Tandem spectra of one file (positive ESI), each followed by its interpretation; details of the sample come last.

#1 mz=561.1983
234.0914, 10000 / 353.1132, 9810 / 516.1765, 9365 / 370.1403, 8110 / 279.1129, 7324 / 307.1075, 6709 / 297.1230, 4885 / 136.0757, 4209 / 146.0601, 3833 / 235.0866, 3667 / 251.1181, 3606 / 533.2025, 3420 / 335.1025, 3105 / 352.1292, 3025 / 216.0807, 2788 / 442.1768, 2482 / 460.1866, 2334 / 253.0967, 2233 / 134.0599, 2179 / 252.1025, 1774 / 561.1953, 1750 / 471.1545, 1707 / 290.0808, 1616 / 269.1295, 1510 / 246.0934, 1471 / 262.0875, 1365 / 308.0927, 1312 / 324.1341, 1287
C29H29N4O8+; most likely C29H28N4O8 as [M+H]+. No structure assigned. Estimated probability 0.99. Elutes at 3.8 min.
Peak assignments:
134.0599: C8H8NO+
136.0757: C8H10NO+
146.0601: C9H8NO+
216.0807: C16H10N+
234.0914: C16H12NO+
235.0866: C15H11N2O+
246.0934: C5H16N3O8+
251.1181: C16H15N2O+
252.1025: C16H14NO2+
253.0967: C15H13N2O2+
269.1295: C16H17N2O2+
279.1129: C17H15N2O2+
290.0808: C18H12NO3+
297.1230: C17H17N2O3+
307.1075: C18H15N2O3+
308.0927: C18H14NO4+
324.1341: C18H18N3O3+
335.1025: C19H15N2O4+
352.1292: C19H18N3O4+
353.1132: C19H17N2O5+
370.1403: C19H20N3O5+
442.1768: C26H24N3O4+
460.1866: C26H26N3O5+
471.1545: C27H23N2O6+
516.1765: C28H26N3O7+
533.2025: C28H29N4O7+
561.1953: C29H29N4O8+ (precursor)

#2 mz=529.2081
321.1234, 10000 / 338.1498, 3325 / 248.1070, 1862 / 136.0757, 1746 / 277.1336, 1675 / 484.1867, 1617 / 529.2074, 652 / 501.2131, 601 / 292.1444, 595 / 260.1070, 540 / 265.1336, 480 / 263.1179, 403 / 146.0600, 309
C29H29N4O6+; most likely C29H28N4O6 as [M+H]+. No structure assigned. Class: Carboxylic acids and derivatives. Estimated probability 0.98. Elutes at 4.9 min.
Peak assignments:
136.0757: C8H10NO+
248.1070: C17H14NO+
260.1070: C18H14NO+
263.1179: C17H15N2O+
265.1336: C17H17N2O+
277.1336: C18H17N2O+
292.1444: C18H18N3O+
321.1234: C19H17N2O3+
338.1498: C19H20N3O3+
484.1867: C28H26N3O5+
501.2131: C28H29N4O5+
529.2074: C29H29N4O6+ (precursor)
Possible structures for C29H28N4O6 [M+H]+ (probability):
0.07 NC1Cc2ccc(O)c(c2)-c2ccc3[nH]cc(c3c2)CC(C(=O)O)NC(=O)C(Cc2ccc(O)cc2)NC1=O (in silico)
0.05 NC1Cc2ccc(O)c(c2)-n2cc(c3ccccc32)CC(C(=O)O)NC(=O)C(Cc2ccc(O)cc2)NC1=O
0.88 something else

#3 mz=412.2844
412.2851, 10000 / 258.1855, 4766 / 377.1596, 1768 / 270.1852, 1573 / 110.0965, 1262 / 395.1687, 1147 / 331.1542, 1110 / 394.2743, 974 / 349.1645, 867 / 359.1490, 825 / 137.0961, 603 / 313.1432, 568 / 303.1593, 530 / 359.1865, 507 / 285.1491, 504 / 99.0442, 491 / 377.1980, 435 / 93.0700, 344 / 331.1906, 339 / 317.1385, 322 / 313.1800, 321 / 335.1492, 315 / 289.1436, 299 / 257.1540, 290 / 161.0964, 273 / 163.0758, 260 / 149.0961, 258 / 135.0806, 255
Composition C26H38NO3+; not identified further. Estimated probability 0.97. Elutes at 6.5 min.
Peak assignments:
93.0700: C7H9+
99.0442: C5H7O2+
110.0965: C7H12N+
135.0806: C9H11O+
137.0961: C9H13O+
149.0961: C10H13O+
161.0964: C11H13O+
163.0758: C10H11O2+
257.1540: C17H21O2+
258.1855: C17H24NO+
270.1852: C18H24NO+
285.1491: C18H21O3+
313.1800: C20H25O3+
394.2743: C26H36NO2+
412.2851: C26H38NO3+ (precursor)

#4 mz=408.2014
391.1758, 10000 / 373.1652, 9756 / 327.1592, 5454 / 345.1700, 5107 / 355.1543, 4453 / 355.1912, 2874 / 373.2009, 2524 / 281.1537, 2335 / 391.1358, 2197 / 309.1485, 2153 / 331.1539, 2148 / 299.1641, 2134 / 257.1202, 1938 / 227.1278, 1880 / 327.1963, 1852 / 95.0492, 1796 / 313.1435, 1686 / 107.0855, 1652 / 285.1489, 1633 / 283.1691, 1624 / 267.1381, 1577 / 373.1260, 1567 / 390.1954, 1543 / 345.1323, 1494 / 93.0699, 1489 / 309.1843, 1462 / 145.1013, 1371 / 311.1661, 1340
C21H30NO7+; most likely C21H26O7 as [M+NH4]+. No structure assigned. Estimated probability 0.92. Elutes at 6.6 min.
Peak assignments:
93.0699: C7H9+
95.0492: C6H7O+
107.0855: C8H11+
145.1013: C11H13+
227.1278: C12H19O4+
257.1202: C19H15N+•
267.1381: C18H19O2+
281.1537: C19H21O2+
283.1691: C19H23O2+
285.1489: C18H21O3+
299.1641: C19H23O3+
309.1485: C20H21O3+
313.1435: C19H21O4+
327.1592: C20H23O4+
331.1539: C19H23O5+
345.1700: C20H25O5+
355.1543: C21H23O5+
373.1652: C21H25O6+
391.1758: C21H27O7+

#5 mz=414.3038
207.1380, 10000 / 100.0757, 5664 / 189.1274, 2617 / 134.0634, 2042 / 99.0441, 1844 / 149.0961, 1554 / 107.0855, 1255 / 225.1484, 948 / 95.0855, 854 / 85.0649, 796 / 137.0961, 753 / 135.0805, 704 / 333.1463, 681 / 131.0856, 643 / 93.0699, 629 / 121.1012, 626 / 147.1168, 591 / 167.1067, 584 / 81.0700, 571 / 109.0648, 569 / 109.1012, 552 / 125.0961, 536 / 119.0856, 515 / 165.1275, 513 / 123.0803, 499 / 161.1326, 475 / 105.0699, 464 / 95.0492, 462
Formula C23H43NO3S ([M+H]+), rings plus double bonds: 3. No structure assigned. Elutes at 9.6 min.
Peak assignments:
81.0700: C6H9+
85.0649: C5H9O+
93.0699: C7H9+
95.0492: C6H7O+
95.0855: C7H11+
99.0441: C5H7O2+
100.0757: C5H10NO+
105.0699: C8H9+
107.0855: C8H11+
109.0648: C7H9O+
109.1012: C8H13+
119.0856: C9H11+
121.1012: C9H13+
123.0803: C8H11O+
125.0961: C8H13O+
131.0856: C10H11+
134.0634: C5H12NOS+
135.0805: C9H11O+
137.0961: C9H13O+
147.1168: C11H15+
149.0961: C10H13O+
161.1326: C12H17+
165.1275: C11H17O+
167.1067: C10H15O2+
189.1274: C13H17O+
207.1380: C13H19O2+
225.1484: C13H21O3+

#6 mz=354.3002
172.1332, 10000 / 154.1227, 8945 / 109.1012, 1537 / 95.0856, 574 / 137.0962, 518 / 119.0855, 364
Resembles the [M+H]+ spectrum of GABA-C12:0 (CCCCCCCCCCCC(=O)NCCCC(=O)O, m/z 286.2377); the precursor differs by +C5H8. That gives C21H39NO3 ([M+H]+). Treat the relationship as a lead only. Elutes at 10.7 min.
Peak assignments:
95.0856: C7H11+
109.1012: C8H13+
137.0962: C9H13O+
154.1227: C9H16NO+
172.1332: C9H18NO2+

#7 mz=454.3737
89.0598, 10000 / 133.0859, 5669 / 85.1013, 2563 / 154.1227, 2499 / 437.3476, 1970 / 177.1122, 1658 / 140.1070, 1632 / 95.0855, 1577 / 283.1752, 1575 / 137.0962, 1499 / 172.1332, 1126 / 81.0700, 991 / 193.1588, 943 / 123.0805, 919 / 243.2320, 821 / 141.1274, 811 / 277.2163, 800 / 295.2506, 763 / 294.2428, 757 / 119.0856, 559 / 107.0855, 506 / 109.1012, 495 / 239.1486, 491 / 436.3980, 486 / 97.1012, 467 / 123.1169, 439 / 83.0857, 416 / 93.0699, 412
Composition C23H52NO7+; not identified further. Class: Organooxygen compounds. Estimated probability 0.99. Elutes at 10.7 min.
Peak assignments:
81.0700: C6H9+
83.0857: C6H11+
85.1013: C6H13+
89.0598: C4H9O2+
93.0699: C7H9+
95.0855: C7H11+
97.1012: C7H13+
107.0855: C8H11+
109.1012: C8H13+
119.0856: C9H11+
123.0805: C8H11O+
123.1169: C9H15+
133.0859: C6H13O3+
137.0962: C9H13O+
141.1274: C9H17O+
154.1227: C9H16NO+
172.1332: C9H18NO2+
177.1122: C8H17O4+
193.1588: C13H21O+
239.1486: C10H23O6+
243.2320: C15H31O2+
283.1752: C12H27O7+
437.3476: C23H49O7+

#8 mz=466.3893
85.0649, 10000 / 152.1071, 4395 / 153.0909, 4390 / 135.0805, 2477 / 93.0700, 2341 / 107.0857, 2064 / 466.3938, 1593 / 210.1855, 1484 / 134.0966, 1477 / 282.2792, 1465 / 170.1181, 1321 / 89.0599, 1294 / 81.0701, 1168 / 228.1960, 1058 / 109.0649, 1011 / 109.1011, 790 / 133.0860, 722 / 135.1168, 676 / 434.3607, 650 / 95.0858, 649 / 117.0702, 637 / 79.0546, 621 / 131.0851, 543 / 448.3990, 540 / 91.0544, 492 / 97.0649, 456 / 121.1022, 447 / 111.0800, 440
Composition C28H52NO4+; not identified further. Estimated probability 0.93. Elutes at 11.8 min.
Peak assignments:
79.0546: C6H7+
81.0701: C6H9+
85.0649: C5H9O+
91.0544: C7H7+
93.0700: C7H9+
95.0858: C7H11+
97.0649: C6H9O+
107.0857: C8H11+
109.0649: C7H9O+
109.1011: C8H13+
111.0800: C7H11O+
117.0702: C9H9+
121.1022: C9H13+
131.0851: C10H11+
134.0966: C9H12N+
135.0805: C9H11O+
135.1168: C10H15+
152.1071: C9H14NO+
153.0909: C9H13O2+
170.1181: C9H16NO2+
210.1855: C13H24NO+
228.1960: C13H26NO2+
282.2792: C18H36NO+
466.3938: C28H52NO4+ (precursor)

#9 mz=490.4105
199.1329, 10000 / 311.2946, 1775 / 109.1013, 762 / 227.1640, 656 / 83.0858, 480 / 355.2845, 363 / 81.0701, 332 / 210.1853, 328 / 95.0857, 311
C27H56NO6+; most likely C27H52O6 as [M+NH4]+. No structure assigned. Estimated probability 0.91. Elutes at 11.9 min.
Peak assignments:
83.0858: C6H11+
109.1013: C8H13+
199.1329: C11H19O3+
227.1640: C13H23O3+
311.2946: C20H39O2+

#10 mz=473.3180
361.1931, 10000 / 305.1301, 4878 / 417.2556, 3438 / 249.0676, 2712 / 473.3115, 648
C29H46O3P+; most likely C29H45O3P as [M+H]+. No structure assigned. Class: Benzene and substituted derivatives. Estimated probability 0.92. Elutes at 12.0 min.
Peak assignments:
249.0676: C13H14O3P+
305.1301: C17H22O3P+
361.1931: C21H30O3P+
417.2556: C25H38O3P+
Possible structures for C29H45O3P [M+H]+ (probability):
0.25 CC(C)(C)c1ccc(OP(C)(=O)Oc2ccc(C(C)(C)C)cc2C(C)(C)C)c(C(C)(C)C)c1
0.14 bis(2,4-ditert-butylphenyl) methyl phosphite, COP(Oc1ccc(C(C)(C)C)cc1C(C)(C)C)Oc1ccc(C(C)(C)C)cc1C(C)(C)C
0.11 Cc1cc(C(C)(C)C)c(OP(O)Oc2ccc(C(C)(C)C)cc2C(C)(C)C)c(C(C)(C)C)c1
0.50 something else

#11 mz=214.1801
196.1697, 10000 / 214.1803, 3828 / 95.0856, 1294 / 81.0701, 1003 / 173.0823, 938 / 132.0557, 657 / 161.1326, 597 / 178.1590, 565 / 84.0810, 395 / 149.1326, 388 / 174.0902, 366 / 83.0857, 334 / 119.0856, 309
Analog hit: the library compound | CCCC(C)CC(CN)CC(=O)O | [M+H]+ | delta +26.0157 | +C2H2. Formula C12H23NO2, [M+H]+. The scaffold is a hypothesis. Elutes at 12.1 min.
Peak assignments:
81.0701: C6H9+
83.0857: C6H11+
95.0856: C7H11+
119.0856: C9H11+
161.1326: C12H17+
178.1590: C12H20N+
196.1697: C12H22NO+
214.1803: C12H24NO2+ (precursor)

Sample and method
Source given for the study: environmental samples
MS platform: Q Exactive
Preparation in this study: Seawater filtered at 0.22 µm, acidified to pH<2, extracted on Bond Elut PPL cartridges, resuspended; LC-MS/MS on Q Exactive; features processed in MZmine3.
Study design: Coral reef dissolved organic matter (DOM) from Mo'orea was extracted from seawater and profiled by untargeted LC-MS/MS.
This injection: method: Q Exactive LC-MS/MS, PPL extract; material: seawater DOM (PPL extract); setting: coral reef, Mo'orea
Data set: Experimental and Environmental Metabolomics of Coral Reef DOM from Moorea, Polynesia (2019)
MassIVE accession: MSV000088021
